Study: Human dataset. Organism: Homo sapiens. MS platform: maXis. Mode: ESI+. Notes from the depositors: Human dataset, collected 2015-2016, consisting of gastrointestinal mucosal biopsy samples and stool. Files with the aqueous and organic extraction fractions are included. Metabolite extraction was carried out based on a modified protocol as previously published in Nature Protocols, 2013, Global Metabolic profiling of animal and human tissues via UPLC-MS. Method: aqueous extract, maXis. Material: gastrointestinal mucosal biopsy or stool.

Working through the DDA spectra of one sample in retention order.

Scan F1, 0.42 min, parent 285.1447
Dominant, above 20% of base peak | 197.0920 [C9H13N2O3+]; 241.0816 [C10H13N2O5+]; 285.1443 [precursor]; 226.1309 [C11H18N2O3+•]; 270.1205 [C12H18N2O5+•]
Intermediate, 5-20% | 138.0554 [C7H8NO2+]; 239.1032 [C11H15N2O4+]; 198.0942; 195.1124 [C10H15N2O2+]; 195.0766
Result: C13H20N2O5, [M+H]+: Palythene or an isomer (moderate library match). CC=CNC1=C(OC)C(=NCC(=O)O)CC(O)(CO)C1 The spectrum does not separate it from CCC=NC1=C(OC)C(=NCC(=O)O)CC(O)(CO)C1. Compound class: Organic acids and derivatives / Carboxylic acids and derivatives.

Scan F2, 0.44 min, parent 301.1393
Dominant, above 20% of base peak | 213.0872 [C9H13N2O4+]; 301.1390 [precursor]; 193.0968 [C10H13N2O2+]; 242.1253 [C11H18N2O4+•]; 257.0777 [C10H13N2O6+]
Intermediate, 5-20% | 154.0499 [C7H8NO3+]; 214.0905; 286.1142 [C12H18N2O6+•]; 173.0372; 237.0874 [C11H13N2O4+]
Result: Likely formula C13H20N2O6 ([M+H]+, ion C13H21N2O6+). Likely class: Carboxylic acids and derivatives. Estimated probability 0.91.

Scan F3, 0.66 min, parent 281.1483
Dominant, above 20% of base peak | 136.0752 [C8H10NO+]; 119.0504
Intermediate, 5-20% | 181.0959 [C9H13N2O2+]; 137.0781; 281.1510 [precursor]; 183.1129 [C9H15N2O2+]; 110.0705; 163.0852 [C9H11N2O+]; 164.0709 [C9H10NO2+]; 91.0534 [C7H7+]
Result: Likely formula C14H20N2O4 ([M+H]+, ion C14H21N2O4+). Estimated probability 0.92.
Candidates for C14H20N2O4 [M+H]+, with the chance of each: 0.08 2-(5-aminopentanoylamino)-3-(4-hydroxyphenyl)propanoic acid, NCCCCC(=O)NC(Cc1ccc(O)cc1)C(=O)O; 0.04 Tyrosyl-Valine, CC(C)C(NC(=O)C(N)Cc1ccc(O)cc1)C(=O)O; 0.04 Val-Tyr, CC(C)C(N)C(=O)NC(Cc1ccc(O)cc1)C(=O)O; 0.84 not listed

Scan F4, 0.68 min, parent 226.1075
Dominant, above 20% of base peak | 126.0554 [C6H8NO2+]; 226.1073 [precursor]; 127.0396 [C6H7O3+]
Intermediate, 5-20% | 208.0974 [C11H14NO3+]; 164.0714 [C9H10NO2+]; 136.0759 [C8H10NO+]; 166.0855 [C9H12NO2+]; 150.0922 [C9H12NO+]; 138.0901 [C8H12NO+]
Minor, below 5% | 107.0609
Result: Ion formula C11H16NO4+; adduct and structure open. Estimated probability 1.00.

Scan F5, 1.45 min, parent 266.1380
Dominant, above 20% of base peak | 180.1008 [C10H14NO2+]; 148.0757 [C9H10NO+]; 266.1362 [precursor]; 120.0801 [C8H10N+]; 181.1034
Intermediate, 5-20% | 162.0923; 166.0866 [C9H12NO2+]; 220.1302; 118.0661; 221.1251
Result: Ion formula C14H20NO4+; adduct and structure open. Estimated probability 0.97.

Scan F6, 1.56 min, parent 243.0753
Dominant, above 20% of base peak | 197.0707 [C12H9N2O+]; 215.0813 [C12H11N2O2+]; 170.0599 [C11H8NO+]
Intermediate, 5-20% | 198.0738; 214.0840; 169.0769 [C11H9N2+]; 229.1105; 179.0603 [C12H7N2+]; 225.0660 [C13H9N2O2+]; 216.0848
Result: Likely formula C13H10N2O3 ([M+H]+, ion C13H11N2O3+). Estimated probability 0.97.
Candidates for C13H10N2O3 [M+H]+, with the chance of each: 0.08 Cc1nc(C(=O)O)cc2c1[nH]c1ccc(O)cc12 (in silico); 0.04 5-(6-hydroxy-1H-indol-3-yl)-1H-pyrrole-2-carboxylic acid, O=C(O)c1ccc(-c2c[nH]c3cc(O)ccc23)[nH]1; 0.03 Cc1nc(C(=O)O)cc2c1[nH]c1cc(O)ccc12 (in silico); 0.03 5-(4-hydroxy-1H-indol-3-yl)-1H-pyrrole-2-carboxylic acid, O=C(O)c1ccc(-c2c[nH]c3cccc(O)c23)[nH]1; 0.82 not listed

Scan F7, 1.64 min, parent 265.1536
Dominant, above 20% of base peak | 120.0808 [C8H10N+]
Intermediate, 5-20% | 103.0545 [C8H7+]; 180.1005 [C10H14NO2+]; 121.0833; 148.0780
Minor, below 5% | 265.1510; 221.1264; 144.0780; 145.0741; 102.0481
Result: Likely formula C14H20N2O3 ([M+H]+, ion C14H21N2O3+). Likely class: Carboxylic acids and derivatives. Estimated probability 0.95.

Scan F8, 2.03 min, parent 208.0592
Dominant, above 20% of base peak | 162.0546 [C9H8NO2+]; 144.0443 [C9H6NO+]
Intermediate, 5-20% | 134.0598 [C8H8NO+]; 116.0489 [C8H6N+]; 163.0581; 148.0390 [C8H6NO2+]; 164.0600; 145.0484
Minor, below 5% | 107.0486; 167.0667
Result: Likely formula C10H9NO4 ([M+H]+, ion C10H10NO4+). Likely class: Indoles and derivatives. Estimated probability 0.96.
Candidates for C10H9NO4 [M+H]+, with the chance of each: 0.14 2-(7-hydroxy-2-oxo-1,3-dihydroindol-3-yl)acetic acid, O=C(O)CC1C(=O)Nc2c(O)cccc21; 0.05 2-(6-hydroxy-2-oxo-1,3-dihydroindol-3-yl)acetic acid, O=C(O)CC1C(=O)Nc2cc(O)ccc21; 0.03 2-(5-hydroxy-2-oxo-1,3-dihydroindol-3-yl)acetic acid, O=C(O)CC1C(=O)Nc2ccc(O)cc21 (in silico); 0.78 not listed

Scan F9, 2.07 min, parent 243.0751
Dominant, above 20% of base peak | 197.0698 [C12H9N2O+]; 215.0803 [C12H11N2O2+]; 170.0592 [C11H8NO+]
Intermediate, 5-20% | 198.0738; 169.0759 [C11H9N2+]; 142.0647 [C10H8N+]; 179.0586; 225.0663 [C13H9N2O2+]
Minor, below 5% | 171.0627; 216.0836
Result: Likely formula C13H10N2O3 ([M+H]+, ion C13H11N2O3+). Estimated probability 0.98.
Candidates for C13H10N2O3 [M+H]+, with the chance of each: 0.08 Cc1nc(C(=O)O)cc2c1[nH]c1ccc(O)cc12 (in silico); 0.04 5-(6-hydroxy-1H-indol-3-yl)-1H-pyrrole-2-carboxylic acid, O=C(O)c1ccc(-c2c[nH]c3cc(O)ccc23)[nH]1; 0.03 Cc1nc(C(=O)O)cc2c1[nH]c1cc(O)ccc12 (in silico); 0.03 5-(4-hydroxy-1H-indol-3-yl)-1H-pyrrole-2-carboxylic acid, O=C(O)c1ccc(-c2c[nH]c3cccc(O)c23)[nH]1; 0.82 not listed

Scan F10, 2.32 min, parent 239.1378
Dominant, above 20% of base peak | 175.1223 [C11H15N2+]; 221.1278 [C12H17N2O2+]; 107.0610 [C6H7N2+]
Intermediate, 5-20% | 147.0913 [C9H11N2+]; 176.1267; 133.0744; 222.1292; 119.0599 [C7H7N2+]; 158.0980
Minor, below 5% | 130.0673
Result: Ion formula C12H19N2O3+; adduct and structure open. Estimated probability 1.00.

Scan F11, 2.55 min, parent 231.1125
Dominant, above 20% of base peak | 158.0962 [C11H12N+]; 143.0730 [C10H9N+•]; 168.0801 [C12H10N+]
Intermediate, 5-20% | 130.0654 [C9H8N+ indolylmethyl (quinolinium)]; 156.0811 [C11H10N+]; 157.0877 [C11H11N+•]; 154.0654 [C11H8N+]; 144.0788; 146.0599 [C9H8NO+]; 159.0986
Result: C13H14N2O2, seen as [M+H]+. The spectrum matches Tetrahydroharman-3-carboxylic acid, CC1NC(C(=O)O)Cc2c1[nH]c1ccccc21 (MSI level 2). (Alkaloids and derivatives > Harmala alkaloids)

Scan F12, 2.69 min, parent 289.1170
Dominant, above 20% of base peak | 170.0960 [C12H12N+]; 216.1006 [C13H14NO2+]; 168.0802 [C12H10N+]; 210.0897 [C14H12NO+]; 180.0807 [C13H10N+]
Intermediate, 5-20% | 171.1001; 161.1058; 226.0860 [C14H12NO2+]; 188.0707 [C11H10NO2+]; 156.0799 [C11H10N+]
Result: Likely formula C15H16N2O4 ([M+H]+, ion C15H17N2O4+). Estimated probability 0.94.
Candidates for C15H16N2O4 [M+H]+, with the chance of each: 0.49 O=C(O)CCC1NC(C(=O)O)Cc2c1[nH]c1ccccc21; 0.09 O=C(O)CCC1(C(=O)O)NCCc2c1[nH]c1ccccc21; 0.42 not listed

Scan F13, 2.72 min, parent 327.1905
Dominant, above 20% of base peak | 210.1107 [C11H16NO3+]; 327.1905 [precursor]; 309.1797 [C16H25N2O4+]; 192.0985; 164.1075 [C10H14NO+]; 136.0746 [C8H10NO+]; 325.1761
Intermediate, 5-20% | 297.1793 [C15H25N2O4+]; 229.1505; 207.1124 [C11H15N2O2+]
Result: Best ion formula, uncertain: C16H27N2O5+. Estimated probability 0.83.

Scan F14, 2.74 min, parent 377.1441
Dominant, above 20% of base peak | 243.0871; 377.1444 [precursor]
Intermediate, 5-20% | 172.0865 [C10H10N3+]; 244.0890; 198.0659 [C11H8N3O+]; 200.0809 [C11H10N3O+]; 359.1358 [C17H19N4O5+]; 216.0762 [C11H10N3O2+]
Minor, below 5% | 146.0902; 120.0819
Result: [M+H]+ of C17H20N4O6: Riboflavin, Cc1cc2nc3c(=O)[nH]c(=O)nc-3n(CC(O)C(O)C(O)CO)c2cc1C. Likely class: Pteridines and derivatives. Estimated probability 0.91.
Candidates for C17H20N4O6 [M+H]+, with the chance of each: 0.91 Riboflavin, Cc1cc2nc3c(=O)[nH]c(=O)nc-3n(CC(O)C(O)C(O)CO)c2cc1C; 0.09 not listed

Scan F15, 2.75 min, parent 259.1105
Dominant, above 20% of base peak | 146.0266 [C5H8NO2S+]; 100.0219 [C4H6NS+]; 154.0693 [C8H12NS+]; 213.1061 [C10H17N2OS+]; 200.0740 [C9H14NO2S+]; 217.1004 [C9H17N2O2S+]; 125.1066 [C7H13N2+]; 259.1096 [precursor]; 168.0766 [C9H12O3+•]; 136.0740
Result: Best ion formula, uncertain: C11H19N2O3S+. Estimated probability 0.59.
Candidates for C11H18N2O3S [M+H]+, with the chance of each: 0.10 a-Methylbiotin, CC(CCCC1SCC2NC(=O)NC21)C(=O)O; 0.90 not listed

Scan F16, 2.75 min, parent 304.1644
Dominant, above 20% of base peak | 159.0914 [C10H11N2+]; 180.1016 [C10H14NO2+]; 144.0794 [C10H10N+]; 132.0805 [C9H10N+]; 207.1126 [C11H15N2O2+]; 188.0708 [C11H10NO2+]
Intermediate, 5-20% | 170.0601 [C11H8NO+]; 130.0648 [C9H8N+]; 142.0661; 189.1010 [C11H13N2O+]
Result: Likely formula C16H21N3O3 ([M+H]+, ion C16H22N3O3+). Likely class: Carboxylic acids and derivatives. Estimated probability 0.82.
Candidates for C16H21N3O3 [M+H]+, with the chance of each: 0.21 tryptophylvaline, CC(C)C(NC(=O)C(N)Cc1c[nH]c2ccccc12)C(=O)O; 0.04 Val-trp, CC(C)C(N)C(=O)NC(Cc1c[nH]c2ccccc12)C(=O)O; 0.04 CCCC(NC(=O)C(N)Cc1c[nH]c2ccccc12)C(=O)O (in silico); 0.04 2-(2-aminopentanoylamino)-3-(1H-indol-3-yl)propanoic acid, CCCC(N)C(=O)NC(Cc1c[nH]c2ccccc12)C(=O)O; 0.67 not listed

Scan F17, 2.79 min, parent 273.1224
Dominant, above 20% of base peak | 209.1066 [C14H13N2+]; 255.1135 [C15H15N2O2+]
Intermediate, 5-20% | 182.0947 [C10H14O3+•]; 210.1096; 118.0530 [C7H6N2+•]; 103.0549 [C8H7+]; 131.0499 [C9H7O+]; 256.1140; 155.0848 [C12H11+]
Minor, below 5% | 271.1622
Result: Likely formula C15H16N2O3 ([M+H]+, ion C15H17N2O3+). Likely class: Carboxylic acids and derivatives. Estimated probability 0.97.

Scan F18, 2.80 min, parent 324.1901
Dominant, above 20% of base peak | 161.1076 [C10H13N2+]; 306.1804 [C16H24N3O3+]
Intermediate, 5-20% | 162.1113; 260.1743 [C15H22N3O+]; 307.1832; 324.1876 [precursor]; 163.1228 [C10H15N2+]; 147.0918 [C9H11N2+]; 196.0954 [C10H14NO3+]; 179.1158
Result: Best ion formula, uncertain: C16H26N3O4+. Estimated probability 0.68.

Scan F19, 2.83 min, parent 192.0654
Dominant, above 20% of base peak | 146.0603 [C9H8NO+]; 128.0499 [C9H6N+]; 132.0446 [C8H6NO+ (*C1C(O)=Nc2ccccc21)]
Intermediate, 5-20% | 147.0635; 129.0517
Minor, below 5% | 104.0505; 118.0655 [C8H8N+]; 101.0398; 133.0472; 91.0541 [C7H7+ benzyl/tropylium]
Result: Neutral formula C10H9NO3 ([M+H]+); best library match (2-oxo-2,3-dihydro-1H-indol-3-yl)acetic acid, SMILES O=C(O)CC1C(O)=Nc2ccccc21. Class: Organoheterocyclic compounds > Indoles and derivatives.

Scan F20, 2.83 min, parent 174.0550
Dominant, above 20% of base peak | 128.0503 [C9H6N+]; 146.0603 [C9H8NO+]; 132.0442 [C8H6NO+]
Intermediate, 5-20% | 129.0499; 91.0533 [C7H7+]; 117.0586; 118.0647 [C8H8N+]; 101.0379 [C8H5+]; 147.0636; 104.0491 [C7H6N+]
Result: Ion formula C10H8NO2+; adduct and structure open. Likely class: Indoles and derivatives. Estimated probability 1.00.
Candidates for C10H9NO3 [M+H-H2O]+, with the chance of each: 0.30 (2-oxo-2,3-dihydro-1H-indol-3-yl)acetic acid, O=C(O)CC1C(O)=Nc2ccccc21; 0.70 not listed
